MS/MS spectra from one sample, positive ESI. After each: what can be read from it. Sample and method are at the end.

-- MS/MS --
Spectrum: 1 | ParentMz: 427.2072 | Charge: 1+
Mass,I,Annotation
177.054,100,C10H9O3+
343.164,67,C19H23N2O4+ (loss of CH8O4)
373.176,12,C20H25N2O5+ (loss of 3 H2O)
427.205,11,C20H31N2O8+ (precursor)
265.154,8,C14H21N2O3+
248.127,7,
409.195,7,
391.185,5,
167.117,5,C9H15N2O+
246.112,4,
150.090,3,
180.102,3,
70.066,3,
412.093,2,
Call: Ion C20H31N2O8+, likely [M+H]+ of C20H30N2O8; structure open. (p = 0.97). Retention 199 s.
Chance of each structure for C20H30N2O8 [M+H]+: 0.22 COc1cc(C=CC(=O)NCCCCNCC(=O)C(O)C(O)C(O)CO)ccc1O (in silico) | 0.78 other

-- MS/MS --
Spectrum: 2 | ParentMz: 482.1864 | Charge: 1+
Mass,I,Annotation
141.054,100,C7H9O3+
85.029,58,C4H5O2+
145.049,48,C6H9O4+
127.039,25,C6H7O3+
109.028,22,C6H5O2+
97.029,14,C5H5O2+
163.060,11,C6H11O5+
91.039,7,
337.660,5,
267.086,4,
207.064,4,
69.034,4,C4H5O+
180.086,4,
177.054,3,
Call: Level 3: related to the [M+NH4]+ ion of Orcinol gentiobioside, Cc1cc(O)cc(OC2OC(COC3OC(CO)C(O)C(O)C3O)C(O)C(O)C2O)c1, with +O (+15.9949 Da). 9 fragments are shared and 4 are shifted. Formula C19H28O13, [M+NH4]+. Likely change: an extra oxygen (hydroxylated or oxidized form). The formula is firmer than the structure. Retention 115 s.

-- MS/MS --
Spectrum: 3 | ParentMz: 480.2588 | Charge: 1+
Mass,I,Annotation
152.107,100,C9H14NO+
121.101,66,C9H13+
480.264,44,C25H38NO8+ (precursor)
121.065,39,C8H9O+
93.070,32,C7H9+
462.248,27,C25H36NO7+ (loss of H2O)
318.066,14,
149.096,13,C10H13O+
293.138,11,C16H21O5+
197.117,8,C11H17O3+
167.107,7,C10H15O2+
107.086,7,C8H11+
75.045,6,C3H7O2+
139.112,6,C9H15O+
Call: Ion formula C25H38NO8+; adduct and structure open. Class: Saccharolipids. (p = 0.95). Retention 256 s.

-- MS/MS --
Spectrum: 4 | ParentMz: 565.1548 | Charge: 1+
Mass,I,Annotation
433.112,100,C21H21O10+
313.070,93,
415.101,63,C21H19O9+
337.070,56,
367.080,50,C20H15O7+
397.091,45,C21H17O8+
283.059,42,
379.080,31,
565.154,24,C26H29O14+ (precursor)
89.060,7,C4H9O2+
133.086,6,C6H13O3+
361.070,5,
271.060,5,C15H11O5+
349.070,5,
Call: Ion C26H29O14+, likely [M+H]+ of C26H28O14; structure open. (p = 0.99). Retention 255 s.
Chance of each structure for C26H28O14 [M+H]+: 0.34 O=c1cc(-c2ccc(O)cc2)oc2c(C3OC(CO)C(O)C(O)C3OC3OCC(O)C(O)C3O)c(O)cc(O)c12 | 0.13 Isovitexin 2''-O-arabinoside, O=c1cc(-c2ccc(O)cc2)oc2cc(O)c(C3OC(CO)C(O)C(O)C3OC3OCC(O)C(O)C3O)c(O)c12 | 0.53 other

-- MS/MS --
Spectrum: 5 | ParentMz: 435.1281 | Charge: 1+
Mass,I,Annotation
263.054,100,C13H11O6+
195.028,67,C9H7O5+
289.070,45,C15H13O6+
245.044,37,C13H9O5+
219.028,35,C11H7O5+
69.034,32,C4H5O+
85.029,32,C4H5O2+
399.107,28,C21H19O8+ (loss of 2 H2O)
381.096,27,C21H17O7+ (loss of 3 H2O)
71.050,24,C4H7O+
355.080,24,
331.081,19,C17H15O7+
301.070,14,C16H13O6+
129.055,12,C6H9O3+
Call: Ion C21H23O10+, likely [M+H]+ of C21H22O10; structure open. Class: Flavonoids. (p = 0.97). Retention 260 s.

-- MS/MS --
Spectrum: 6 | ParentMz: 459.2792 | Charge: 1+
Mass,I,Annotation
89.060,100,C4H9O2+
133.086,64,C6H13O3+
177.112,14,C8H17O4+
87.044,7,C4H7O2+
131.070,3,
107.070,2,
73.065,1,
221.138,1,
235.143,1,
175.096,1,
Call: Ion formula C20H43O11+; adduct and structure open. Class: Organooxygen compounds. (p = 0.99). Retention 240 s.

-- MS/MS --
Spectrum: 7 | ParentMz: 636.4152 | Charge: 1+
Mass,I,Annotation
89.060,100,C4H9O2+
133.086,85,C6H13O3+
177.112,28,C8H17O4+
312.084,13,
636.414,13,C28H62NO14+ (precursor)
87.044,11,C4H7O2+
591.357,10,C26H55O14+ (loss of C2H7N)
221.138,6,C10H21O5+
131.070,5,C6H11O3+
107.071,4,
117.092,4,
265.164,4,
283.175,4,
175.096,3,
Call: Ion C28H62NO14+, likely [M+NH4]+ of C28H58O14; structure open. Class: Organooxygen compounds. (p = 0.92). Retention 257 s.
Chance of each structure for C28H58O14 [M+NH4]+: 0.19 CCOCCOCCOCCOCCOCCOCCOCCOCCOCCOCCOCCOCCOCCO | 0.13 OCCOCCOCCOCCOCCOCCOCCCCOCCOCCOCCOCCOCCOCCO (in silico) | 0.68 other

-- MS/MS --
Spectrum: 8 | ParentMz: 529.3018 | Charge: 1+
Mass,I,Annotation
265.154,100,C14H21N2O3+
177.054,59,C10H9O3+
248.127,14,
317.037,8,
441.412,7,
104.966,7,
332.812,7,
435.467,7,
89.107,6,C4H13N2+
177.995,6,
130.114,5,
Call: Ion formula C28H41N4O6+; adduct and structure open. Class: Cinnamic acids and derivatives. (p = 0.99). Retention 203 s.

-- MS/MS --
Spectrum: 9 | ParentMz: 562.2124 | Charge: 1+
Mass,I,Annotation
219.065,100,C12H11O4+
85.029,52,C4H5O2+
129.054,39,C6H9O3+
177.054,34,C10H9O3+
71.050,30,C4H7O+
237.075,18,C12H13O5+
187.039,14,C11H7O3+
147.065,13,C6H11O4+
329.101,11,
347.112,9,
261.075,9,
111.044,8,C6H7O2+
83.050,7,C5H7O+
287.091,5,C16H15O5+
Call: Ion C24H36NO14+, likely [M+NH4]+ of C24H32O14; structure open. Class: Organooxygen compounds. (p = 1.00). Retention 263 s.

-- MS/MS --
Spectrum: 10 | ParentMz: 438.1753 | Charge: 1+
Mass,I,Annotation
276.122,100,C15H18NO4+
438.175,16,C21H28NO9+ (precursor)
258.112,13,C15H16NO3+
204.065,7,C11H10NO3+
85.029,3,
97.029,1,
127.039,1,
Call: Ion formula C21H28NO9+; adduct and structure open. Class: Quinolines and derivatives. (p = 1.00). Retention 241 s.

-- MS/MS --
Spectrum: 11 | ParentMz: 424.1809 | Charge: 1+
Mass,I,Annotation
209.080,100,C11H13O4+
227.091,93,C11H15O5+
177.054,67,C10H9O3+
167.070,63,C9H11O3+
154.050,58,C7H8NO3+
197.081,52,C10H13O4+
280.081,18,
244.097,18,C14H14NO3+
165.054,9,C9H9O3+
337.677,7,
85.029,7,C4H5O2+
262.107,7,C14H16NO4+
145.049,6,C6H9O4+
298.094,5,
Call: Ion formula C17H30NO11+; adduct and structure open. (p = 1.00). Retention 115 s.

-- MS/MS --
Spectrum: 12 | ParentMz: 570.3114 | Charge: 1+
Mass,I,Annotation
193.158,100,C13H21O+
175.148,80,C13H19+
211.169,30,C13H23O2+
119.086,17,C9H11+
85.029,12,C4H5O2+
145.049,12,C6H9O4+
133.101,7,C10H13+
105.070,6,C8H9+
95.086,5,C7H11+
127.039,5,C6H7O3+
165.164,4,C12H21+
137.060,4,C8H9O2+
109.101,4,
219.101,4,
Call: Ion C25H48NO13+, likely [M+NH4]+ of C25H44O13; structure open. (p = 0.97). Retention 233 s.

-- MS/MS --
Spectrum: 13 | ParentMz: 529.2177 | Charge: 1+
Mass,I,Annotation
177.054,100,C10H9O3+
160.075,38,C10H10NO+
529.218,35,C27H33N2O9+ (precursor)
191.118,34,C11H15N2O+
148.075,11,C9H10NO+
336.122,10,C20H18NO4+
321.096,7,
175.075,7,C11H11O2+
339.107,5,C16H19O8+
353.172,4,
145.028,3,
137.059,2,
195.065,2,
127.039,2,
Call: Ion C27H33N2O9+, likely [M+H]+ of C27H32N2O9; structure open. Class: Organooxygen compounds. (p = 0.98). Retention 253 s.

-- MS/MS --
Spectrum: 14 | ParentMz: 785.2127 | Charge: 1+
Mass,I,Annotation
317.065,100,C16H13O7+
127.039,24,C6H7O3+
145.049,12,C6H9O4+
85.029,10,C4H5O2+
103.039,7,C4H7O3+
97.029,5,C5H5O2+
163.060,3,
99.044,2,
109.028,2,
543.324,2,
187.059,2,
108.926,2,
Call: Ion formula C34H41O21+; adduct and structure open. (p = 0.97). Retention 257 s.

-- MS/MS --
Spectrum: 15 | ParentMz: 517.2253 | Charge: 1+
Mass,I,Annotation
517.225,100,C22H38NaO12+ (precursor)
339.177,60,C16H28NaO6+
337.162,12,C16H26NaO6+
201.055,5,C12H9O3+
201.037,4,C6H10NaO6+
355.117,4,
203.053,3,C6H12NaO6+
137.060,2,
397.119,2,
86.110,2,
67.009,1,
53.919,1,
Call: Ion C22H38NaO12+, likely [M+Na]+ of C22H38O12; structure open. (p = 0.98). Retention 227 s.
Chance of each structure for C22H38O12 [M+Na]+: 0.15 C=CC(C)(CCC=C(C)COC1OC(CO)C(O)C(O)C1O)OC1OC(CO)C(O)C(O)C1O (in silico) | 0.13 CC(=CCOC1OC(CO)C(O)C(O)C1O)CCC=C(C)COC1OC(CO)C(O)C(O)C1O | 0.72 other

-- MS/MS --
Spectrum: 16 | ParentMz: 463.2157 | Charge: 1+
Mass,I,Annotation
121.101,100,C9H13+
149.096,62,C10H13O+
93.070,38,C7H9+
167.106,24,C10H15O2+
311.148,19,
107.086,19,C8H11+
247.144,16,
69.034,8,C4H5O+
79.055,8,C6H7+
293.138,8,
147.044,7,C9H7O2+
235.144,6,
131.085,6,C10H11+
85.029,5,C4H5O2+
Call: Ion formula C21H35O11+; adduct and structure open. (p = 0.96). Retention 246 s.

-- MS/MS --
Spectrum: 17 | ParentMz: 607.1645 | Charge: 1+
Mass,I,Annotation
409.091,100,C22H17O8+
487.123,85,C24H23O11+
355.080,63,
511.123,62,C26H23O11+ (loss of C2H8O4)
439.102,62,C23H19O9+
457.112,60,C23H21O10+
451.101,41,
469.112,40,
571.144,34,C28H27O13+ (loss of 2 H2O)
421.090,33,
553.133,33,C28H25O12+ (loss of 3 H2O)
433.090,32,
379.080,31,C21H15O7+
265.154,25,
Call: Ion C28H31O15+, likely [M+H]+ of C28H30O15; structure open. Class: Flavonoids. (p = 0.98). Retention 236 s.

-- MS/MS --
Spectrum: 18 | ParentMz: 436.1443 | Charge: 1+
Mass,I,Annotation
171.065,100,C8H11O4+
127.039,83,C6H7O3+
85.029,73,C4H5O2+
213.075,51,C10H13O5+
105.018,45,C3H5O4+
195.065,41,C10H11O4+
145.049,39,C6H9O4+
109.029,34,C6H5O2+
197.081,32,C10H13O4+
159.028,32,C6H7O5+
237.076,25,C12H13O5+
279.087,23,C14H15O6+
97.029,20,C5H5O2+
139.039,19,C7H7O3+
Call: Ion C17H26NO12+, likely [M+NH4]+ of C17H22O12; structure open. Class: Organooxygen compounds. (p = 0.98). Retention 202 s.
Chance of each structure for C17H22O12 [M+NH4]+: 0.20 COc1cc(OC2OC(COC(=O)CC(=O)O)C(O)C(O)C2O)cc(OC)c1O (in silico) | 0.80 other

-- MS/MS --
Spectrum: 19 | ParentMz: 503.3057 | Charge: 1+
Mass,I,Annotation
89.060,100,C4H9O2+ from *CCOCCO
133.086,84,C6H13O3+ from *CCOCCOCCO
177.112,24,C8H17O4+ from *CCOCCOCCOCCO
87.044,10,C4H7O2+
137.059,4,
131.070,4,C6H11O3+
163.075,4,
193.049,3,
221.138,3,C10H21O5+ from *CCOCCOCCOCCOCCO
175.096,2,C8H15O4+
107.070,2,C4H11O3+ from *OCCOCCO
311.126,2,
194.053,2,
175.075,2,
Call: [M+H]+ of undecaethylene glycol (C22H46O12); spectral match. C(COCCOCCOCCOCCOCCOCCOCCOCCO)OCCOCCO. Retention 246 s.

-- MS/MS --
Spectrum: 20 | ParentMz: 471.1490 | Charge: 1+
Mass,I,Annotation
163.038,100,C9H7O3+
147.044,73,C9H7O2+
85.029,10,C4H5O2+
309.095,10,
169.096,8,
180.073,7,
462.798,7,
399.169,7,
233.184,7,
51.962,6,
Call: Ion formula C21H27O12+; adduct and structure open. (p = 0.97). Retention 212 s.

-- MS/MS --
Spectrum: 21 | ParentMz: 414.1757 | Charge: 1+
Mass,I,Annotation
147.044,100,C9H7O2+
252.122,86,
88.076,38,C4H10NO+
234.112,13,C13H16NO3+
106.087,6,C4H12NO2+
85.029,6,C4H5O2+
212.796,5,
294.959,4,
56.012,3,
Call: Ion C19H28NO9+, likely [M+H]+ of C19H27NO9; structure open. Class: Cinnamic acids and derivatives. (p = 0.95). Retention 210 s.

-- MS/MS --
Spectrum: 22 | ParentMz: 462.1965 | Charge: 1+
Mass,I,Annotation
265.106,100,C14H17O5+
247.096,23,C14H15O4+
205.085,15,C12H13O3+
205.049,5,C11H9O4+
219.101,4,C13H15O3+
283.117,2,
85.029,2,
145.049,1,
163.039,1,
Call: Ion C20H32NO11+, likely [M+NH4]+ of C20H28O11; structure open. (p = 0.99). Retention 251 s.

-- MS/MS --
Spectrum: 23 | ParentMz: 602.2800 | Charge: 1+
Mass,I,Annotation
167.070,100,C9H11O3+
234.112,34,C13H16NO3+
193.086,28,C11H13O3+
405.190,28,C22H29O7+
355.153,24,
163.075,23,C10H11O2+
387.179,19,
396.165,12,C19H26NO8+
237.111,7,C13H17O4+
181.085,7,C10H13O3+
233.117,6,C14H17O3+
177.091,6,C11H13O2+
179.070,5,C10H11O3+
323.127,4,C20H19O4+
Call: Ion formula C28H44NO13+; adduct and structure open. Class: Lignan glycosides. (p = 1.00). Retention 257 s.

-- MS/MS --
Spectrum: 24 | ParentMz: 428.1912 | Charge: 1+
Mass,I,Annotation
177.054,100,C10H9O3+
266.138,36,C14H20NO4+
72.081,15,C4H10N+
85.029,2,
145.028,2,
127.039,1,
Call: Ion formula C20H30NO9+; adduct and structure open. (p = 0.94). Retention 238 s.

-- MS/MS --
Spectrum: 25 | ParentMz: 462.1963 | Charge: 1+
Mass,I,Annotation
207.065,100,C11H11O4+
189.054,86,C11H9O3+
147.044,24,C9H7O2+
247.096,14,C14H15O4+
265.107,12,C14H17O5+
205.085,8,C12H13O3+
195.065,7,C10H11O4+
85.029,4,C4H5O2+
177.054,3,
145.049,3,
283.116,2,
133.065,2,
127.039,1,
161.059,1,
Call: Ion C20H32NO11+, likely [M+NH4]+ of C20H28O11; structure open. Class: Organooxygen compounds. (p = 0.99). Retention 224 s.
Chance of each structure for C20H28O11 [M+NH4]+: 0.19 CC(C)(O)C1Oc2ccc(CCC(=O)O)c(OC3OC(CO)C(O)C(O)C3O)c2C1O | 0.81 other

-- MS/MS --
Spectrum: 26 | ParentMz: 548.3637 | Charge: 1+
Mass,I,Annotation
147.044,100,C9H7O2+
89.060,57,C4H9O2+
133.086,55,C6H13O3+
177.112,19,C8H17O4+
503.305,10,C22H47O12+ (loss of C2H7N)
548.362,9,C24H54NO12+ (precursor)
309.096,8,
87.044,5,C4H7O2+
221.138,3,
131.070,3,
165.054,2,
175.096,2,
283.174,2,
107.070,1,
Call: Ion C24H54NO12+, likely [M+NH4]+ of C24H50O12; structure open. Class: Organooxygen compounds. (p = 0.92). Retention 246 s.
Chance of each structure for C24H50O12 [M+NH4]+: 0.11 CCOCCOCCOCCOCCOCCOCCOCCOCCOCCOCCOCCO (in silico) | 0.89 other

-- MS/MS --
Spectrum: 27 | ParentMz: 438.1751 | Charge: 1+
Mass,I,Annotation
276.122,100,C15H18NO4+
258.112,36,C15H16NO3+
438.175,31,C21H28NO9+ (precursor)
204.065,7,C11H10NO3+
85.029,3,
420.165,1,
250.071,1,
127.039,1,
124.039,1,
366.119,1,
109.028,1,
Call: Ion C21H28NO9+, likely [M+H]+ of C21H27NO9; structure open. (p = 0.96). Retention 219 s.

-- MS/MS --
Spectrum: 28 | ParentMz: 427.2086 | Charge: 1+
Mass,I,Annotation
177.054,100,C10H9O3+
343.165,58,C19H23N2O4+ (loss of CH8O4)
427.207,11,C20H31N2O8+ (precursor)
373.175,9,
409.196,8,
167.118,8,C9H15N2O+
265.154,7,C14H21N2O3+
265.125,7,
248.128,6,C14H18NO3+
391.186,5,C20H27N2O6+ (loss of 2 H2O)
246.112,4,C14H16NO3+
264.122,3,
150.091,3,
215.139,3,
Call: Ion C20H31N2O8+, likely [M+H]+ of C20H30N2O8; structure open. (p = 0.98). Retention 116 s.
Chance of each structure for C20H30N2O8 [M+H]+: 0.22 COc1cc(C=CC(=O)NCCCCNCC(=O)C(O)C(O)C(O)CO)ccc1O (in silico) | 0.78 other

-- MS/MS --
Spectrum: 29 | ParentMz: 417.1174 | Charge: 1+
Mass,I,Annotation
263.054,100,C13H11O6+
219.028,62,C11H7O5+
355.080,46,
245.044,41,C13H9O5+
69.034,38,C4H5O+
381.096,27,C21H17O7+ (loss of 2 H2O)
399.105,25,
301.070,21,C16H13O6+
281.065,17,C13H13O7+
313.070,16,C17H13O6+
163.039,13,C9H7O3+
165.018,9,C8H5O4+
183.029,8,C8H7O5+
417.118,8,C21H21O9+ (precursor)
Call: Ion formula C21H21O9+; adduct and structure open. Class: Flavonoids. (p = 1.00). Retention 260 s.

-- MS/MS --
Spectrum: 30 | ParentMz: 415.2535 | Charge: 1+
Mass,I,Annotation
89.060,100,C4H9O2+
133.086,65,C6H13O3+
177.112,14,C8H17O4+
87.044,5,C4H7O2+
415.254,3,C18H39O10+ (precursor)
107.070,2,C4H11O3+
131.070,2,C6H11O3+
73.065,1,
221.139,1,C10H21O5+
Call: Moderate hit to Nonaethylene glycol, OCCOCCOCCOCCOCCOCCOCCOCCOCCO; C18H38O10 as [M+H]+. The formula is firmer than the structure. Belongs to Organooxygen compounds. Retention 231 s.

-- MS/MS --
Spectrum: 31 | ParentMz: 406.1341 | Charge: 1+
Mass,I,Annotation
127.039,100,C6H7O3+
85.029,90,C4H5O2+
145.049,50,C6H9O4+
105.019,41,C3H5O4+
109.029,31,C6H5O2+
159.028,31,C6H7O5+
97.029,27,C5H5O2+
141.054,22,C7H9O3+
231.047,19,
165.054,16,C9H9O3+
207.065,15,C11H11O4+
99.044,15,C5H7O2+
249.076,15,C13H13O5+
209.117,13,C12H17O3+
Call: Ion C16H24NO11+, likely [M+NH4]+ of C16H20O11; structure open. (p = 0.98). Retention 204 s.
Chance of each structure for C16H20O11 [M+NH4]+: 0.13 COc1cc(OC2OC(COC(=O)CC(=O)O)C(O)C(O)C2O)ccc1O (in silico) | 0.87 other

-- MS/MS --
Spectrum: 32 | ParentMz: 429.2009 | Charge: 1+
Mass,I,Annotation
169.097,100,C8H13N2O2+
72.081,69,C4H10N+
152.070,63,C8H10NO2+
429.202,49,C23H29N2O6+ (precursor)
177.054,44,C10H9O3+
178.058,38,
170.081,32,C8H12NO3+
411.189,13,
110.024,12,C5H4NO2+
267.141,10,
235.144,10,C13H19N2O2+
265.154,7,C14H21N2O3+
412.173,7,
394.165,7,C23H24NO5+ (loss of H2O + NH3)
Call: Ion C23H29N2O6+, likely [M+H]+ of C23H28N2O6; structure open. (p = 0.90). Retention 225 s.

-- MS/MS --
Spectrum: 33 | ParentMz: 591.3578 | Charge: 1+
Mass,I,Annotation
89.060,100,C4H9O2+ from *CCOCCO
133.086,62,C6H13O3+ from *CCOCCOCCO
177.112,12,C8H17O4+ from *CCOCCOCCOCCO
87.044,12,C4H7O2+
131.070,3,C6H11O3+
107.071,2,
73.065,2,
175.096,1,C8H15O4+
91.076,1,
336.770,1,
221.138,1,C10H21O5+ from *CCOCCOCCOCCOCCO
145.064,1,
Call: C26H54O14, seen as [M+H]+. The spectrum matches HO-PEG13-OH, C(COCCOCCOCCO)OCCOCCOCCOCCOCCOCCOCCOCCOCCO (MSI level 2). Retention 258 s.

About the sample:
Species: Citrus limonia
Instrument: Orbitrap Fusion
Run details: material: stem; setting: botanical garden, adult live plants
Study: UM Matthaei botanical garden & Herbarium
Tags: Plant peptides
